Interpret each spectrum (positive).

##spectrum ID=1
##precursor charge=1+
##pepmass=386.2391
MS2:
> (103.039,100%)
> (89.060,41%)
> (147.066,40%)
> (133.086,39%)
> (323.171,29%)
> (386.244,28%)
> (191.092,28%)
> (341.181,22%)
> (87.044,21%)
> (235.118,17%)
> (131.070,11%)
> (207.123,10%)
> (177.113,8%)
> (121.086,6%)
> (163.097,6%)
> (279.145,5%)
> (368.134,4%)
Ion C16H36NO9+, likely [M+NH4]+ of C16H32O9; structure open. tR 3.2 min.
Peak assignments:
- 87.044 C4H7O2+
- 89.060 C4H9O2+
- 103.039 C4H7O3+
- 121.086 C5H13O3+
- 131.070 C6H11O3+
- 147.066 C6H11O4+
- 163.097 C7H15O4+
- 191.092 C8H15O5+
- 207.123 C9H19O5+
- 323.171 C14H27O8+
- 341.181 C14H29O9+

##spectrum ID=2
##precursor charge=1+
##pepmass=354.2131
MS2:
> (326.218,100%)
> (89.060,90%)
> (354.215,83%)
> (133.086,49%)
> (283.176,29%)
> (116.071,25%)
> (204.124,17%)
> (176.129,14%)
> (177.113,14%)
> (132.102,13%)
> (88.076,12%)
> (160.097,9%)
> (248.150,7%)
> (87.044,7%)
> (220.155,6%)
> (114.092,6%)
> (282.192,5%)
Ion formula probably C15H32NO8+. tR 3.3 min.
Peak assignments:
- 87.044 C4H7O2+
- 88.076 C4H10NO+
- 89.060 C4H9O2+
- 114.092 C6H12NO+
- 116.071 C5H10NO2+
- 132.102 C6H14NO2+
- 160.097 C7H14NO3+
- 176.129 C8H18NO3+
- 204.124 C9H18NO4+
- 220.155 C10H22NO4+
- 248.150 C11H22NO5+
- 282.192 C12H28NO6+
- 283.176 C12H27O7+
- 326.218 C14H32NO7+
- 354.215 C15H32NO8+ (precursor)

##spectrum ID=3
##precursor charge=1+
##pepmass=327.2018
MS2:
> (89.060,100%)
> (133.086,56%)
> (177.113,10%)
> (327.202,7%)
Ion formula C14H31O8+; adduct and structure open. Class: Organooxygen compounds. tR 3.4 min.
Peak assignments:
- 89.060 C4H9O2+
- 327.202 C14H31O8+ (precursor)

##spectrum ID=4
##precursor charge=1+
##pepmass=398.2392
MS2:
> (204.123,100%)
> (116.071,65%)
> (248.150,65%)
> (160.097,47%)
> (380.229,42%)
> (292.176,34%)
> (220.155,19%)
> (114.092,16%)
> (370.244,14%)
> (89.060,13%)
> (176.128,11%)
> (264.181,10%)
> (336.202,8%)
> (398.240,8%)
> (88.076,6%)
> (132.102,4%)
Ion C17H36NO9+, likely [M+H]+ of C17H35NO9; structure open. tR 3.4 min.
Peak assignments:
- 88.076 C4H10NO+
- 89.060 C4H9O2+
- 114.092 C6H12NO+
- 116.071 C5H10NO2+
- 132.102 C6H14NO2+
- 160.097 C7H14NO3+
- 176.128 C8H18NO3+
- 204.123 C9H18NO4+
- 220.155 C10H22NO4+
- 248.150 C11H22NO5+
- 264.181 C12H26NO5+
- 292.176 C13H26NO6+
- 336.202 C15H30NO7+
- 370.244 C16H36NO8+
- 380.229 C17H34NO8+
- 398.240 C17H36NO9+ (precursor)
Chance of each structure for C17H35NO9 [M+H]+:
- O=CN(CCOCCOCCOCCO)CCOCCOCCOCCO (in silico) 0.12
- none of these 0.88

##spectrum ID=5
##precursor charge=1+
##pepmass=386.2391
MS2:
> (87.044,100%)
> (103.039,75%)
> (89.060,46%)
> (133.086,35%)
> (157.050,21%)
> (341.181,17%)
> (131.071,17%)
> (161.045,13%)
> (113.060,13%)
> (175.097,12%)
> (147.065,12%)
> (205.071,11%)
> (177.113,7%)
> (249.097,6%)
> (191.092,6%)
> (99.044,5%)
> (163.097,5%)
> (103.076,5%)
Ion C16H36NO9+, likely [M+NH4]+ of C16H32O9; structure open. tR 3.4 min.
Peak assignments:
- 87.044 C4H7O2+
- 89.060 C4H9O2+
- 99.044 C5H7O2+
- 103.039 C4H7O3+
- 103.076 C5H11O2+
- 113.060 C6H9O2+
- 131.071 C6H11O3+
- 147.065 C6H11O4+
- 157.050 C7H9O4+
- 161.045 C6H9O5+
- 163.097 C7H15O4+
- 175.097 C8H15O4+
- 191.092 C8H15O5+
- 205.071 C8H13O6+
- 341.181 C14H29O9+
Chance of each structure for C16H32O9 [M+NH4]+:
- CCOC(=O)COCCOCCOCCOCCOCCOCCO 0.15
- none of these 0.85

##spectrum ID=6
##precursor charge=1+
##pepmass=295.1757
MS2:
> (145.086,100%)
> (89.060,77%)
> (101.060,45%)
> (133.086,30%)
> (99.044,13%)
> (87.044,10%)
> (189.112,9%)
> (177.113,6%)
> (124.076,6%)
Ion formula C13H27O7+; adduct and structure open. tR 3.4 min.
Peak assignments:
- 87.044 C4H7O2+
- 89.060 C4H9O2+
- 99.044 C5H7O2+
- 101.060 C5H9O2+
- 145.086 C7H13O3+
- 189.112 C9H17O4+

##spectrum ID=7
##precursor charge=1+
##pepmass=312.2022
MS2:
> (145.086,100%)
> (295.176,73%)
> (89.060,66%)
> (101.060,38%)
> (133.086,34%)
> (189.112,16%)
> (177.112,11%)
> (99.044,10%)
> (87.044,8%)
Ion C13H30NO7+, likely [M+NH4]+ of C13H26O7; structure open. tR 3.5 min.
Peak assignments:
- 87.044 C4H7O2+
- 89.060 C4H9O2+
- 99.044 C5H7O2+
- 101.060 C5H9O2+
- 145.086 C7H13O3+
- 295.176 C13H27O7+
Chance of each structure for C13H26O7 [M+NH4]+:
- CCOC(=O)CCOCCOCCOCCOCCO 0.22
- none of these 0.78

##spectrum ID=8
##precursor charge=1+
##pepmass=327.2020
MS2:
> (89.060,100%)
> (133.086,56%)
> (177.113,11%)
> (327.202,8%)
Ion formula C14H31O8+; adduct and structure open. Class: Organooxygen compounds. tR 3.5 min.
Peak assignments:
- 89.060 C4H9O2+
- 327.202 C14H31O8+ (precursor)

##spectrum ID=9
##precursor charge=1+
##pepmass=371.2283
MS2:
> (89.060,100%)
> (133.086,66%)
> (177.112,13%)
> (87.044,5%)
Ion formula C16H35O9+; adduct and structure open. Class: Organooxygen compounds. tR 3.5 min.
Peak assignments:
- 87.044 C4H7O2+
- 89.060 C4H9O2+

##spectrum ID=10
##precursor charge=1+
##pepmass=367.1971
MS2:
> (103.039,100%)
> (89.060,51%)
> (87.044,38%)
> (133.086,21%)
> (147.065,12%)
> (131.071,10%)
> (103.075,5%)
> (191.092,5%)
Ion C16H31O9+, likely [M+H]+ of C16H30O9; structure open. tR 3.5 min.
Peak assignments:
- 87.044 C4H7O2+
- 89.060 C4H9O2+
- 103.039 C4H7O3+
- 103.075 C5H11O2+
- 131.071 C6H11O3+
- 147.065 C6H11O4+
- 191.092 C8H15O5+
Chance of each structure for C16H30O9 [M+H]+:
- O=C1COCCOCCOCCOCCOCCOCCOCCO1 (in silico) 0.17
- none of these 0.83

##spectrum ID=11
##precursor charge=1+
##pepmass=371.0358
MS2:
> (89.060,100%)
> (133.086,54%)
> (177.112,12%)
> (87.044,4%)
Ion C9H17NaO12P+; neutral C9H17O12P, RDBE 2; structure open. tR 3.6 min.
Peak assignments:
- 87.044 C4H7O2+
- 89.060 C4H9O2+

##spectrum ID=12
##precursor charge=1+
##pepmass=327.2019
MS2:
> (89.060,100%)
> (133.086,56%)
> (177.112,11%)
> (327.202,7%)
Ion formula C14H31O8+; adduct and structure open. Class: Organooxygen compounds. tR 3.6 min.
Peak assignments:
- 89.060 C4H9O2+
- 327.202 C14H31O8+ (precursor)

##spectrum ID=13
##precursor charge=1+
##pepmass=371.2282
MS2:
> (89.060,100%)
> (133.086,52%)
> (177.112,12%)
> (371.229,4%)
Ion formula C16H35O9+; adduct and structure open. Class: Organooxygen compounds. tR 3.6 min.
Peak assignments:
- 89.060 C4H9O2+
- 371.229 C16H35O9+ (precursor)

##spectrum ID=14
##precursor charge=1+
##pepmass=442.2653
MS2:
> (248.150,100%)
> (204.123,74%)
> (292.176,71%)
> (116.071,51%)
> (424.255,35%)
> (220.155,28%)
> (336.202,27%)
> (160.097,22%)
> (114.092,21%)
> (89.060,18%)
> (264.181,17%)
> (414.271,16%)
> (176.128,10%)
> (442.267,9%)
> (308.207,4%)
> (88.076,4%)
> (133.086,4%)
Ion formula probably C19H40NO10+. tR 3.7 min.
Peak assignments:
- 88.076 C4H10NO+
- 89.060 C4H9O2+
- 114.092 C6H12NO+
- 116.071 C5H10NO2+
- 160.097 C7H14NO3+
- 176.128 C8H18NO3+
- 204.123 C9H18NO4+
- 220.155 C10H22NO4+
- 248.150 C11H22NO5+
- 264.181 C12H26NO5+
- 292.176 C13H26NO6+
- 308.207 C14H30NO6+
- 336.202 C15H30NO7+
- 414.271 C18H40NO9+
- 424.255 C19H38NO9+
- 442.267 C19H40NO10+ (precursor)

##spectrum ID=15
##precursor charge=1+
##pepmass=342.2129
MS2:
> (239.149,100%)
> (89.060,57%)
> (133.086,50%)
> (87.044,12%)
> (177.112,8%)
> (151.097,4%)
Ion C14H32NO8+, likely [M+NH4]+ of C14H28O8; structure open. tR 3.7 min.
Peak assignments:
- 87.044 C4H7O2+
- 89.060 C4H9O2+
- 151.097 C6H15O4+
- 239.149 C10H23O6+
Chance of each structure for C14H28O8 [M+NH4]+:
- COC(=O)CCOCCOCCOCCOCCOCCO 0.05
- CC(C)(OCCOCCOCCOCCOCCO)C(=O)O (in silico) 0.04
- formylmethyl hexaethylene glycol, O=CCOCCOCCOCCOCCOCCOCCO 0.03
- none of these 0.88

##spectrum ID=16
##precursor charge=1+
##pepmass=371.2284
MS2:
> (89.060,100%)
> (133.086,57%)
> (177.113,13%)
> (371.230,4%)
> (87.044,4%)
Ion formula C16H35O9+; adduct and structure open. Class: Organooxygen compounds. tR 3.7 min.
Peak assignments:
- 87.044 C4H7O2+
- 89.060 C4H9O2+
- 371.230 C16H35O9+ (precursor)

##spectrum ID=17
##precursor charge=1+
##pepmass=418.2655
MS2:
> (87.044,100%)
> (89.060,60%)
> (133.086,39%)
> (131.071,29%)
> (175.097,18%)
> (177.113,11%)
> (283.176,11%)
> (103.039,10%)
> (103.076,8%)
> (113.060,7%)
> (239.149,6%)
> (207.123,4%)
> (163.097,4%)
Ion C17H40NO10+, likely [M+NH4]+ of C17H36O10; structure open. tR 3.7 min.
Peak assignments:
- 87.044 C4H7O2+
- 89.060 C4H9O2+
- 103.039 C4H7O3+
- 103.076 C5H11O2+
- 113.060 C6H9O2+
- 131.071 C6H11O3+
- 163.097 C7H15O4+
- 175.097 C8H15O4+
- 207.123 C9H19O5+
- 239.149 C10H23O6+
- 283.176 C12H27O7+

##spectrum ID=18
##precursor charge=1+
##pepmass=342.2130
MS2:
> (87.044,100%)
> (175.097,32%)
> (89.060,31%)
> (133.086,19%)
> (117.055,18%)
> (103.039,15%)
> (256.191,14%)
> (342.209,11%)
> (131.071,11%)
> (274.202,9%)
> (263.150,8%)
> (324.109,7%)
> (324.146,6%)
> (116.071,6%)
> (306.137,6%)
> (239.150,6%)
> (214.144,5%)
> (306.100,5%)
Ion C14H32NO8+, likely [M+NH4]+ of C14H28O8; structure open. tR 3.8 min.
Peak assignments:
- 87.044 C4H7O2+
- 89.060 C4H9O2+
- 103.039 C4H7O3+
- 117.055 C5H9O3+
- 131.071 C6H11O3+
- 175.097 C8H15O4+
- 214.144 C11H20NO3+
- 239.150 C10H23O6+
- 263.150 C12H23O6+
Chance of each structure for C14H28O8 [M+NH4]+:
- formylmethyl hexaethylene glycol, O=CCOCCOCCOCCOCCOCCOCCO 0.19
- O=C(O)CCCOCCOCCOCCOCCOCCO (in silico) 0.04
- 1,4,7,10,13,16-hexaoxacycloicosane-18,19-diol, OC1COCCOCCOCCOCCOCCOCC1O 0.04
- none of these 0.73

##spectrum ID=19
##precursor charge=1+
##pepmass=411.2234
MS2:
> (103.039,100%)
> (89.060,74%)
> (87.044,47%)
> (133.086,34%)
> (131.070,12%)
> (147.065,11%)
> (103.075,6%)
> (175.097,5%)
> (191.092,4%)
Ion C18H35O10+, likely [M+H]+ of C18H34O10; structure open. tR 3.8 min.
Peak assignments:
- 87.044 C4H7O2+
- 89.060 C4H9O2+
- 103.039 C4H7O3+
- 103.075 C5H11O2+
- 131.070 C6H11O3+
- 147.065 C6H11O4+
- 175.097 C8H15O4+
- 191.092 C8H15O5+
Chance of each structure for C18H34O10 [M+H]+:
- O=C1COCCOCCOCCOCCOCCOCCOCCOCCO1 (in silico) 0.15
- none of these 0.85

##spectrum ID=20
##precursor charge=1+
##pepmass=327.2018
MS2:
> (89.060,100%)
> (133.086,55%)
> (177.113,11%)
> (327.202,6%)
heptaethylene glycol, OCCOCCOCCOCCOCCOCCOCCO; C14H30O8, [M+H]+. No standard was run. Class: Organooxygen compounds. tR 3.8 min.
Peak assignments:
- 89.060 C4H9O2+ (*CCOCCO)
- 327.202 C14H31O8+ (precursor)
Chance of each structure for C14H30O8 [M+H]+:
- heptaethylene glycol, OCCOCCOCCOCCOCCOCCOCCO 0.98
- none of these 0.02

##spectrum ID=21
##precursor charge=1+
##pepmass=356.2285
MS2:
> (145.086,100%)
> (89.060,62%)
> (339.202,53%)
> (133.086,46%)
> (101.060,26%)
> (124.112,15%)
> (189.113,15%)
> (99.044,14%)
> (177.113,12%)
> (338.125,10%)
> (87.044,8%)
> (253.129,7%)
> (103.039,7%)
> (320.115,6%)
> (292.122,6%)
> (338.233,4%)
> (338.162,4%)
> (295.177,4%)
Ion formula C15H34NO8+; adduct and structure open. tR 3.8 min.
Peak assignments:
- 87.044 C4H7O2+
- 89.060 C4H9O2+
- 99.044 C5H7O2+
- 101.060 C5H9O2+
- 103.039 C4H7O3+
- 145.086 C7H13O3+
- 189.113 C9H17O4+
- 253.129 C10H21O7+
- 295.177 C13H27O7+
- 339.202 C15H31O8+

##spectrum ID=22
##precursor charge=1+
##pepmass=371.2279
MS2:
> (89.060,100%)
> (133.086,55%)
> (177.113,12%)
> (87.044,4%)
Ion formula C16H35O9+; adduct and structure open. Class: Organooxygen compounds. tR 3.8 min.
Peak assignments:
- 87.044 C4H7O2+
- 89.060 C4H9O2+

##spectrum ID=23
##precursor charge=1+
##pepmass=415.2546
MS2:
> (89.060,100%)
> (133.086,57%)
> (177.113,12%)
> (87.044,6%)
Tentative: Nonaethylene glycol (C18H38O10, [M+H]+), C(COCCO)OCCOCCOCCOCCOCCOCCOCCO, or a close isomer. (Organooxygen compounds). tR 3.8 min.
Peak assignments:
- 87.044 C4H7O2+
- 89.060 C4H9O2+

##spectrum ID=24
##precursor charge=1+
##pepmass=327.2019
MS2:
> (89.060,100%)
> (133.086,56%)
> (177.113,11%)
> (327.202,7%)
Ion formula C14H31O8+; adduct and structure open. Class: Organooxygen compounds. tR 3.9 min.
Peak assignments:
- 89.060 C4H9O2+
- 327.202 C14H31O8+ (precursor)

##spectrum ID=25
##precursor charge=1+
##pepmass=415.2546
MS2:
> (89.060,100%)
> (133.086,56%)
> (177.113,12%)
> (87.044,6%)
Level 3: C18H38O10 | [M+H]+ | Nonaethylene glycol or isomer | OCCOCCOCCOCCOCCOCCOCCOCCOCCO. (Organooxygen compounds). tR 3.9 min.
Peak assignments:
- 87.044 C4H7O2+
- 89.060 C4H9O2+

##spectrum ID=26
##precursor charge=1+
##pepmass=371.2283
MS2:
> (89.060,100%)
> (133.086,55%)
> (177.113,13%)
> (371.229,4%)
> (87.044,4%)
Ion formula C16H35O9+; adduct and structure open. Class: Organooxygen compounds. tR 3.9 min.
Peak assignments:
- 87.044 C4H7O2+
- 89.060 C4H9O2+
- 371.229 C16H35O9+ (precursor)

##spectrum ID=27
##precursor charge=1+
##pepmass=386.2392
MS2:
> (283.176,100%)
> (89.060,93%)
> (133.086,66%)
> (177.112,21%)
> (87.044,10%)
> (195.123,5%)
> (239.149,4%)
Ion C16H36NO9+, likely [M+NH4]+ of C16H32O9; structure open. tR 4.0 min.
Peak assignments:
- 87.044 C4H7O2+
- 89.060 C4H9O2+
- 195.123 C8H19O5+
- 239.149 C10H23O6+
- 283.176 C12H27O7+
Chance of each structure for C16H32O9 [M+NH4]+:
- COC(=O)CCOCCOCCOCCOCCOCCOCCO 0.13
- none of these 0.87

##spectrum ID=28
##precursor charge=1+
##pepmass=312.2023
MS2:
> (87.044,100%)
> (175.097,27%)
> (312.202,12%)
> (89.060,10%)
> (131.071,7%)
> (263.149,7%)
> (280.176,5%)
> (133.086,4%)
Ion C13H30NO7+, likely [M+NH4]+ of C13H26O7; structure open. Class: Organooxygen compounds. tR 4.0 min.
Peak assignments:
- 87.044 C4H7O2+
- 89.060 C4H9O2+
- 131.071 C6H11O3+
- 263.149 C12H23O6+
- 280.176 C12H26NO6+
- 312.202 C13H30NO7+ (precursor)
Chance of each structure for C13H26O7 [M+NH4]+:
- COCCOCCOCCOCCOCCOC(C)=O 0.18
- 2-methoxy-1,4,7,10,13,16-hexaoxacyclooctadecane, COC1COCCOCCOCCOCCOCCO1 0.07
- COCCOCCOCCOCCOCCOCC=O 0.03
- none of these 0.72

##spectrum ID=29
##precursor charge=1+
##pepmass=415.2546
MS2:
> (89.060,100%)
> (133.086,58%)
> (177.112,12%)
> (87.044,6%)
Tentative: Nonaethylene glycol (C18H38O10, [M+H]+), C(COCCO)OCCOCCOCCOCCOCCOCCOCCO, or a close isomer. Compound class: Organic oxygen compounds / Organooxygen compounds. tR 4.0 min.
Peak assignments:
- 87.044 C4H7O2+
- 89.060 C4H9O2+

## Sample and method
Source given for the study: environmental samples
MS platform: Q Exactive
Material: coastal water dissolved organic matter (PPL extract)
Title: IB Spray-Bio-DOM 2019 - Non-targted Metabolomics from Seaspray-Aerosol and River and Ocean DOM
